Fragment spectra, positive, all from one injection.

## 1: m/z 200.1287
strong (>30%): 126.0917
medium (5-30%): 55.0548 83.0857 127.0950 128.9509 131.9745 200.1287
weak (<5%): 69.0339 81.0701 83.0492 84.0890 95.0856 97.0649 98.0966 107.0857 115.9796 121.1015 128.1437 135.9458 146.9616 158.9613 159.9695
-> The ion is C10H18NO3+. Confidence 0.97. Eluted at 3.3 min.
Peak formulas, by exact mass: 200.1287 C10H18NO3+ (precursor) | 126.0917 C7H12NO+ | 83.0857 C6H11+ | 55.0548 C4H7+

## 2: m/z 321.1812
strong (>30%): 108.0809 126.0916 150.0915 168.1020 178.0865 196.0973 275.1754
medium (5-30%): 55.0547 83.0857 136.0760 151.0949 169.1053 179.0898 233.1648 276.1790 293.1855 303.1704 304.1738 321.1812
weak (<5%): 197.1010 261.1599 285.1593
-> Ion C17H25N2O4+, likely [M+H]+ of C17H24N2O4; structure open. Confidence 0.92. Eluted at 3.4 min.
Peak formulas, by exact mass: 321.1812 C17H25N2O4+ (precursor) | 303.1704 C17H23N2O3+ | 293.1855 C16H25N2O3+ | 275.1754 C16H23N2O2+ | 261.1599 C15H21N2O2+ | 233.1648 C14H21N2O+ | 196.0973 C10H14NO3+ | 178.0865 C10H12NO2+ | 168.1020 C9H14NO2+ | 150.0915 C9H12NO+ | 136.0760 C8H10NO+ | 126.0916 C7H12NO+ | 108.0809 C7H10N+ | 83.0857 C6H11+ | 55.0547 C4H7+

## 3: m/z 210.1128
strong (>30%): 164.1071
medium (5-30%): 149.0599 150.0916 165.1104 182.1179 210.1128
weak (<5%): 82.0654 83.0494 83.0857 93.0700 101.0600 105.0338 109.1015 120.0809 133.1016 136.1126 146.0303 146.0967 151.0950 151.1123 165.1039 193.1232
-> The ion is C11H16NO3+. Confidence 1.00. Eluted at 3.3 min.
Peak formulas, by exact mass: 210.1128 C11H16NO3+ (precursor) | 182.1179 C10H16NO2+ | 164.1071 C10H14NO+ | 150.0916 C9H12NO+ | 149.0599 C9H9O2+ | 120.0809 C8H10N+ | 105.0338 C7H5O+

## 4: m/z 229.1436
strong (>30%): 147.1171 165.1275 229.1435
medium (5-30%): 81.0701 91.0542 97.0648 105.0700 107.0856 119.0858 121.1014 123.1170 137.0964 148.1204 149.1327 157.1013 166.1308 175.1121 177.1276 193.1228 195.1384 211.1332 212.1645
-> The ion is C12H21O4+. Confidence 1.00. Eluted at 3.6 min.
Peak formulas, by exact mass: 229.1435 C12H21O4+ (precursor) | 211.1332 C12H19O3+ | 193.1228 C12H17O2+ | 175.1121 C12H15O+ | 165.1275 C11H17O+ | 157.1013 C12H13+ | 149.1327 C11H17+ | 147.1171 C11H15+ | 137.0964 C9H13O+ | 123.1170 C9H15+ | 121.1014 C9H13+ | 119.0858 C9H11+ | 107.0856 C8H11+ | 105.0700 C8H9+ | 97.0648 C6H9O+ | 91.0542 C7H7+ | 81.0701 C6H9+

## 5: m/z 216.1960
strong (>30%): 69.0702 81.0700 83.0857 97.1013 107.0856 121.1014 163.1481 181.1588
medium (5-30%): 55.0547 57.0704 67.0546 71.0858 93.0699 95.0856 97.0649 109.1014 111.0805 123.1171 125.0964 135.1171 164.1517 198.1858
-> The ion is C12H26NO2+. Class: Fatty Acyls. Confidence 1.00. Eluted at 3.6 min.
Peak formulas, by exact mass: 198.1858 C12H24NO+ | 181.1588 C12H21O+ | 163.1481 C12H19+ | 135.1171 C10H15+ | 123.1171 C9H15+ | 121.1014 C9H13+ | 111.0805 C7H11O+ | 109.1014 C8H13+ | 107.0856 C8H11+ | 97.1013 C7H13+ | 97.0649 C6H9O+ | 95.0856 C7H11+ | 93.0699 C7H9+ | 83.0857 C6H11+ | 81.0700 C6H9+ | 71.0858 C5H11+ | 69.0702 C5H9+ | 67.0546 C5H7+ | 57.0704 C4H9+ | 55.0547 C4H7+

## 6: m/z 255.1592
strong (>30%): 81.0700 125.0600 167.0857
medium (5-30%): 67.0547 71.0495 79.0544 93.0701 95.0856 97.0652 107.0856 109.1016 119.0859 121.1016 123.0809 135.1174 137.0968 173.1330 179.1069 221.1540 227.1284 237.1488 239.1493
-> The ion is C14H23O4+. Confidence 0.97. Eluted at 3.5 min.
Peak formulas, by exact mass: 237.1488 C14H21O3+ | 227.1284 C12H19O4+ | 179.1069 C11H15O2+ | 173.1330 C13H17+ | 167.0857 C13H11+ | 137.0968 C9H13O+ | 135.1174 C10H15+ | 125.0600 C7H9O2+ | 123.0809 C8H11O+ | 121.1016 C9H13+ | 119.0859 C9H11+ | 109.1016 C8H13+ | 107.0856 C8H11+ | 97.0652 C6H9O+ | 95.0856 C7H11+ | 93.0701 C7H9+ | 81.0700 C6H9+ | 79.0544 C6H7+ | 71.0495 C4H7O+ | 67.0547 C5H7+

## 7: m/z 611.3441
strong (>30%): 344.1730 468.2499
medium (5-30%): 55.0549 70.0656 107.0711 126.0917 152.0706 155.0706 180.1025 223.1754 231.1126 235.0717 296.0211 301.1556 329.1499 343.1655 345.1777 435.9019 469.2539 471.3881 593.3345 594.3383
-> Ion C33H47N4O7+, likely [M+H]+ of C33H46N4O7; structure open. Class: Tetrapyrroles and derivatives. Confidence 0.93. Eluted at 3.3 min.
Peak formulas, by exact mass: 593.3345 C33H45N4O6+ | 468.2499 C26H34N3O5+ | 344.1730 C19H24N2O4+• | 343.1655 C19H23N2O4+ | 329.1499 C18H21N2O4+ | 301.1556 C17H21N2O3+ | 235.0717 C11H11N2O4+ | 231.1126 C13H15N2O2+ | 180.1025 C10H14NO2+ | 155.0706 C8H11O3+ | 152.0706 C8H10NO2+ | 126.0917 C7H12NO+ | 107.0711 C4H11O3+ | 70.0656 C4H8N+ | 55.0549 C4H7+

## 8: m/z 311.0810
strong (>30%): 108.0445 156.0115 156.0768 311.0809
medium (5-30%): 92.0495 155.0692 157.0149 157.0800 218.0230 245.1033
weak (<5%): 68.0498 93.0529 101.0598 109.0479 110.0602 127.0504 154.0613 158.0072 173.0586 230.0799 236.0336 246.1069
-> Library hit: Sulfadimethoxine; C12H14N4O4S; [M+H]+; COc1cc(NS(=O)(=O)c2ccc(N)cc2)nc(OC)n1. The isomer Sulfadoxine (COc1ncnc(NS(=O)(=O)c2ccc(N)cc2)c1OC) fits about as well. Compound class: Benzenoids > Benzene and substituted derivatives. Eluted at 3.4 min.
Peak formulas, by exact mass: 311.0809 C12H15N4O4S+ (precursor) | 245.1033 C12H13N4O2+ | 218.0230 C6H8N3O4S+ | 156.0768 C6H10N3O2+ | 156.0115 C6H6NO2S+ | 154.0613 C6H8N3O2+ | 127.0504 C5H7N2O2+ | 110.0602 C6H8NO+ | 108.0445 C6H6NO+ | 92.0495 C6H6N+

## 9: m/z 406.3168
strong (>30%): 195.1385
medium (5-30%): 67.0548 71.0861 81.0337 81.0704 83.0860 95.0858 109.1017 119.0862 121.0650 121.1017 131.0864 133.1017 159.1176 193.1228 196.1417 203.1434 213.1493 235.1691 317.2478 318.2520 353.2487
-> Ion C21H44NO6+, likely [M+NH4]+ of C21H40O6; structure open. Confidence 0.92. Eluted at 3.6 min.
Peak formulas, by exact mass: 317.2478 C21H33O2+ | 213.1493 C12H21O3+ | 203.1434 C14H19O+ | 195.1385 C12H19O2+ | 193.1228 C12H17O2+ | 159.1176 C12H15+ | 133.1017 C10H13+ | 131.0864 C10H11+ | 121.1017 C9H13+ | 121.0650 C8H9O+ | 119.0862 C9H11+ | 109.1017 C8H13+ | 95.0858 C7H11+ | 83.0860 C6H11+ | 81.0704 C6H9+ | 81.0337 C5H5O+ | 71.0861 C5H11+ | 67.0548 C5H7+

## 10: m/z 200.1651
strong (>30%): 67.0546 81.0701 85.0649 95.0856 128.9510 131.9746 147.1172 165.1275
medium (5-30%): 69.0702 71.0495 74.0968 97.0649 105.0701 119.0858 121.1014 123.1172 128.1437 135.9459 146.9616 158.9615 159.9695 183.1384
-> The ion is C11H22NO2+. Confidence 0.96. Eluted at 3.4 min.
Peak formulas, by exact mass: 183.1384 C11H19O2+ | 165.1275 C11H17O+ | 147.1172 C11H15+ | 123.1172 C9H15+ | 121.1014 C9H13+ | 119.0858 C9H11+ | 105.0701 C8H9+ | 97.0649 C6H9O+ | 95.0856 C7H11+ | 85.0649 C5H9O+ | 81.0701 C6H9+ | 71.0495 C4H7O+ | 69.0702 C5H9+ | 67.0546 C5H7+

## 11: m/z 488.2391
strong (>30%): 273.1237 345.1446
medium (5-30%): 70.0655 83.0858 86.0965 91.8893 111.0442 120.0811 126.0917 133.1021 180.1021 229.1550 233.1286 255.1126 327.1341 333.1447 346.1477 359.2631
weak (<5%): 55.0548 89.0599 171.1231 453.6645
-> The ion is C25H34N3O7+. Class: Tetrapyrroles and derivatives. Confidence 0.95. Eluted at 3.3 min.
Peak formulas, by exact mass: 345.1446 C18H21N2O5+ | 333.1447 C17H21N2O5+ | 327.1341 C18H19N2O4+ | 273.1237 C15H17N2O3+ | 255.1126 C15H15N2O2+ | 233.1286 C13H17N2O2+ | 229.1550 C11H21N2O3+ | 180.1021 C10H14NO2+ | 133.1021 C10H13+ | 126.0917 C7H12NO+ | 120.0811 C8H10N+ | 111.0442 C6H7O2+ | 86.0965 C5H12N+ | 83.0858 C6H11+ | 70.0655 C4H8N+ | 55.0548 C4H7+

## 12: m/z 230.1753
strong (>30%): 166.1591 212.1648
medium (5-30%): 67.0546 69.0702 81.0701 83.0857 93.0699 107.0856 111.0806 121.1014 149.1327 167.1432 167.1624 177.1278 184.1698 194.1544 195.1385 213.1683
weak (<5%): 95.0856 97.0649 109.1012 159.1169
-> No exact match. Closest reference: Dodecanedioic acid, O=C(O)CCCCCCCCCCC(=O)O ([M+H]+ 231.1591), shifted by -0.9840 (+HN -O). Likely C12H23NO3, observed as [M+H]+. The scaffold is a hypothesis. Eluted at 3.5 min.
Peak formulas, by exact mass: 212.1648 C12H22NO2+ | 195.1385 C12H19O2+ | 194.1544 C12H20NO+ | 184.1698 C11H22NO+ | 177.1278 C12H17O+ | 167.1432 C11H19O+ | 166.1591 C11H20N+ | 159.1169 C12H15+ | 149.1327 C11H17+ | 121.1014 C9H13+ | 111.0806 C7H11O+ | 109.1012 C8H13+ | 107.0856 C8H11+ | 97.0649 C6H9O+ | 95.0856 C7H11+ | 93.0699 C7H9+ | 83.0857 C6H11+ | 81.0701 C6H9+ | 69.0702 C5H9+ | 67.0546 C5H7+

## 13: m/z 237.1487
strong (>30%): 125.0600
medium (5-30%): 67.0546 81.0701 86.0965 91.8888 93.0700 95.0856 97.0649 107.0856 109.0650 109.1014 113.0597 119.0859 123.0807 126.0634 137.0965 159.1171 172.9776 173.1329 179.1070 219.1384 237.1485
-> The ion is C14H21O3+. Confidence 1.00. Eluted at 3.5 min.
Peak formulas, by exact mass: 237.1485 C14H21O3+ (precursor) | 219.1384 C14H19O2+ | 179.1070 C11H15O2+ | 173.1329 C13H17+ | 159.1171 C12H15+ | 137.0965 C9H13O+ | 125.0600 C7H9O2+ | 123.0807 C8H11O+ | 119.0859 C9H11+ | 113.0597 C6H9O2+ | 109.1014 C8H13+ | 109.0650 C7H9O+ | 107.0856 C8H11+ | 97.0649 C6H9O+ | 95.0856 C7H11+ | 93.0700 C7H9+ | 81.0701 C6H9+ | 67.0546 C5H7+

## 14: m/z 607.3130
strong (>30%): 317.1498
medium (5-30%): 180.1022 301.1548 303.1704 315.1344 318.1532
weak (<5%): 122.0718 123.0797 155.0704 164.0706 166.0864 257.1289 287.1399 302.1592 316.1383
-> The ion is C33H43N4O7+. Class: Tetrapyrroles and derivatives. Confidence 0.99. Eluted at 3.6 min.
Peak formulas, by exact mass: 317.1498 C17H21N2O4+ | 315.1344 C17H19N2O4+ | 303.1704 C17H23N2O3+ | 301.1548 C17H21N2O3+ | 180.1022 C10H14NO2+

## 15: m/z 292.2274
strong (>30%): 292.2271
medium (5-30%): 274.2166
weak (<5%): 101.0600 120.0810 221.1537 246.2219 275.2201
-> Ion C18H30NO2+, likely [M+H]+ of C18H29NO2; structure open. Confidence 0.97. Eluted at 3.5 min.
Peak formulas, by exact mass: 292.2271 C18H30NO2+ (precursor) | 274.2166 C18H28NO+ | 246.2219 C17H28N+

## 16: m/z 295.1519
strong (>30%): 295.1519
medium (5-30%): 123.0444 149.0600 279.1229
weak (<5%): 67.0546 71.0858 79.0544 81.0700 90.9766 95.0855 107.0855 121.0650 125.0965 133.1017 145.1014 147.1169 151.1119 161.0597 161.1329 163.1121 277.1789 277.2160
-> The ion is C14H24NaO5+. Another ion of the same compound would help confirm this. Confidence 0.92. Eluted at 3.5 min.
Peak formulas, by exact mass: 295.1519 C14H24NaO5+ (precursor) | 163.1121 C11H15O+ | 161.1329 C12H17+ | 161.0597 C10H9O2+ | 151.1119 C10H15O+ | 149.0600 C9H9O2+ | 147.1169 C11H15+ | 145.1014 C11H13+ | 133.1017 C10H13+ | 125.0965 C8H13O+ | 123.0444 C7H7O2+ | 121.0650 C8H9O+ | 107.0855 C8H11+ | 95.0855 C7H11+ | 81.0700 C6H9+ | 79.0544 C6H7+ | 71.0858 C5H11+ | 67.0546 C5H7+

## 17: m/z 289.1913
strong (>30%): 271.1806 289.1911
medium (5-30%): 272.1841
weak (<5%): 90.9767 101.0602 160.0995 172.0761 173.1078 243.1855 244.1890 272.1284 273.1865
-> Ion C17H25N2O2+, likely [M+H]+ of C17H24N2O2; structure open. Confidence 0.95. Eluted at 3.3 min.
Structure candidates for C17H24N2O2 [M+H]+, most likely first: Cc1cc2nc(CCCCCCCC(=O)O)[nH]c2cc1C (in silico) (0.12) | none of these (0.88)
Peak formulas, by exact mass: 289.1911 C17H25N2O2+ (precursor) | 271.1806 C17H23N2O+ | 243.1855 C16H23N2+

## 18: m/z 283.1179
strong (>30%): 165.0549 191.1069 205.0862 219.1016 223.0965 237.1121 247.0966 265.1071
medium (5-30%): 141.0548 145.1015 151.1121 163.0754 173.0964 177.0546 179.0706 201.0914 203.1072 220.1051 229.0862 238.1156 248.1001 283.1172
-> Ion C14H19O6+, likely [M+H]+ of C14H18O6; structure open. Confidence 0.95. Eluted at 3.6 min.
Peak formulas, by exact mass: 283.1172 C14H19O6+ (precursor) | 265.1071 C14H17O5+ | 247.0966 C14H15O4+ | 237.1121 C13H17O4+ | 229.0862 C14H13O3+ | 223.0965 C12H15O4+ | 219.1016 C13H15O3+ | 205.0862 C12H13O3+ | 203.1072 C13H15O2+ | 201.0914 C13H13O2+ | 191.1069 C12H15O2+ | 179.0706 C10H11O3+ | 177.0546 C10H9O3+ | 173.0964 C12H13O+ | 165.0549 C9H9O3+ | 163.0754 C10H11O2+ | 151.1121 C10H15O+ | 145.1015 C11H13+ | 141.0548 C7H9O3+

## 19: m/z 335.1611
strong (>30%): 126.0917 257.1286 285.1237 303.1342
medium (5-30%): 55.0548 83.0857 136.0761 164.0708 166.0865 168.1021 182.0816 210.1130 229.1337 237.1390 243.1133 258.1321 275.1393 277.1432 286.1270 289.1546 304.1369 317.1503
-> Ion C17H23N2O5+, likely [M+H]+ of C17H22N2O5; structure open. Confidence 0.91. Eluted at 3.3 min.
Peak formulas, by exact mass: 317.1503 C17H21N2O4+ | 303.1342 C16H19N2O4+ | 289.1546 C16H21N2O3+ | 285.1237 C16H17N2O3+ | 277.1432 C16H21O4+ | 275.1393 C15H19N2O3+ | 257.1286 C15H17N2O2+ | 243.1133 C14H15N2O2+ | 237.1390 C16H17N2+ | 229.1337 C14H17N2O+ | 210.1130 C11H16NO3+ | 182.0816 C9H12NO3+ | 168.1021 C9H14NO2+ | 166.0865 C9H12NO2+ | 164.0708 C9H10NO2+ | 136.0761 C8H10NO+ | 126.0917 C7H12NO+ | 83.0857 C6H11+ | 55.0548 C4H7+

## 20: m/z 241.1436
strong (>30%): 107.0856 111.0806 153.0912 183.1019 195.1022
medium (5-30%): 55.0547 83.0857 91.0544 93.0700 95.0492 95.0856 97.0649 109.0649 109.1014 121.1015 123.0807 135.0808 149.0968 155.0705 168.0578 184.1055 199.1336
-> The ion is C13H21O4+. Confidence 1.00. Eluted at 3.6 min.
Peak formulas, by exact mass: 199.1336 C11H19O3+ | 195.1022 C11H15O3+ | 183.1019 C10H15O3+ | 155.0705 C8H11O3+ | 153.0912 C9H13O2+ | 149.0968 C10H13O+ | 135.0808 C9H11O+ | 123.0807 C8H11O+ | 121.1015 C9H13+ | 111.0806 C7H11O+ | 109.1014 C8H13+ | 109.0649 C7H9O+ | 107.0856 C8H11+ | 97.0649 C6H9O+ | 95.0856 C7H11+ | 95.0492 C6H7O+ | 93.0700 C7H9+ | 91.0544 C7H7+ | 83.0857 C6H11+ | 55.0547 C4H7+

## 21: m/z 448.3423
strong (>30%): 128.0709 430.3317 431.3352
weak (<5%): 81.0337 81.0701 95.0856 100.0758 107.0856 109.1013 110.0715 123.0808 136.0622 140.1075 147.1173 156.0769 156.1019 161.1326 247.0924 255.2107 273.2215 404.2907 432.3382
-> The ion is C27H46NO4+. Class: Steroids and steroid derivatives. Confidence 1.00. Eluted at 3.4 min.
Peak formulas, by exact mass: 430.3317 C27H44NO3+ | 273.2215 C19H29O+ | 255.2107 C19H27+ | 128.0709 C6H10NO2+

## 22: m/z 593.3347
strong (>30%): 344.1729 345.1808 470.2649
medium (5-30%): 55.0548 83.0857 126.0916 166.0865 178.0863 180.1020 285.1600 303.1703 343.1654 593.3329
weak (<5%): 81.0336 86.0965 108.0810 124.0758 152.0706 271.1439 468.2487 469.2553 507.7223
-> Ion C33H45N4O6+, likely [M+H]+ of C33H44N4O6; structure open. Class: Tetrapyrroles and derivatives. Confidence 0.96. Eluted at 3.4 min.
Structure candidates for C33H44N4O6 [M+H]+, most likely first: Urobilinogen, CCC1=C(C)C(Cc2[nH]c(Cc3[nH]c(CC4NC(=O)C(C)=C4CC)c(C)c3CCC(=O)O)c(CCC(=O)O)c2C)NC1=O (0.47) | none of these (0.53)
Peak formulas, by exact mass: 593.3329 C33H45N4O6+ (precursor) | 470.2649 C26H36N3O5+ | 468.2487 C26H34N3O5+ | 345.1808 C19H25N2O4+ | 344.1729 C19H24N2O4+• | 343.1654 C19H23N2O4+ | 303.1703 C17H23N2O3+ | 285.1600 C17H21N2O2+ | 180.1020 C10H14NO2+ | 178.0863 C10H12NO2+ | 166.0865 C9H12NO2+ | 126.0916 C7H12NO+ | 83.0857 C6H11+ | 55.0548 C4H7+

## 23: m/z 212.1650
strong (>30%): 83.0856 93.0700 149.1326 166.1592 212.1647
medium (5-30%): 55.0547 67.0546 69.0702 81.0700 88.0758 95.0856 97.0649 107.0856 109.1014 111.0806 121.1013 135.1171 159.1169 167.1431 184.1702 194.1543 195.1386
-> Level 3: related to the [M+H-H2O]+ ion of Dodecanedioic acid, O=C(O)CCCCCCCCCCC(=O)O, with +HN -O (-0.9840 Da). Ion formula C12H22NO2+. Treat the relationship as a lead only. Eluted at 3.5 min.
Peak formulas, by exact mass: 212.1647 C12H22NO2+ (precursor) | 167.1431 C11H19O+ | 166.1592 C11H20N+ | 159.1169 C12H15+ | 149.1326 C11H17+ | 135.1171 C10H15+ | 121.1013 C9H13+ | 111.0806 C7H11O+ | 109.1014 C8H13+ | 107.0856 C8H11+ | 97.0649 C6H9O+ | 95.0856 C7H11+ | 93.0700 C7H9+ | 88.0758 C4H10NO+ | 83.0856 C6H11+ | 81.0700 C6H9+ | 69.0702 C5H9+ | 67.0546 C5H7+ | 55.0547 C4H7+

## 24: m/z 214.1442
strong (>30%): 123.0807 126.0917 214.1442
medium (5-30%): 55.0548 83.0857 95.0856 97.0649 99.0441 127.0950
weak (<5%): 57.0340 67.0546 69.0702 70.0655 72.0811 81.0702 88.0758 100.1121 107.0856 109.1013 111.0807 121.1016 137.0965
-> The ion is C11H20NO3+. Confidence 0.99. Eluted at 3.4 min.
Peak formulas, by exact mass: 214.1442 C11H20NO3+ (precursor) | 126.0917 C7H12NO+ | 123.0807 C8H11O+ | 109.1013 C8H13+ | 107.0856 C8H11+ | 99.0441 C5H7O2+ | 97.0649 C6H9O+ | 95.0856 C7H11+ | 88.0758 C4H10NO+ | 83.0857 C6H11+ | 81.0702 C6H9+ | 69.0702 C5H9+ | 67.0546 C5H7+ | 57.0340 C3H5O+ | 55.0548 C4H7+

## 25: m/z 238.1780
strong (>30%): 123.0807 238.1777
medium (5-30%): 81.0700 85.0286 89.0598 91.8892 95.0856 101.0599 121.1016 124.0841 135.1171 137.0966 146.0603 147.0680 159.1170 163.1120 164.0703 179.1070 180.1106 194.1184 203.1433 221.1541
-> The ion is C12H25NNaO2+. Another ion of the same compound would help confirm this. Confidence 0.98. Eluted at 3.6 min.
Peak formulas, by exact mass: 238.1777 C12H25NNaO2+ (precursor) | 137.0966 C9H13O+ | 135.1171 C10H15+ | 123.0807 C8H11O+ | 121.1016 C9H13+ | 101.0599 C5H9O2+ | 95.0856 C7H11+ | 85.0286 C4H5O2+ | 81.0700 C6H9+
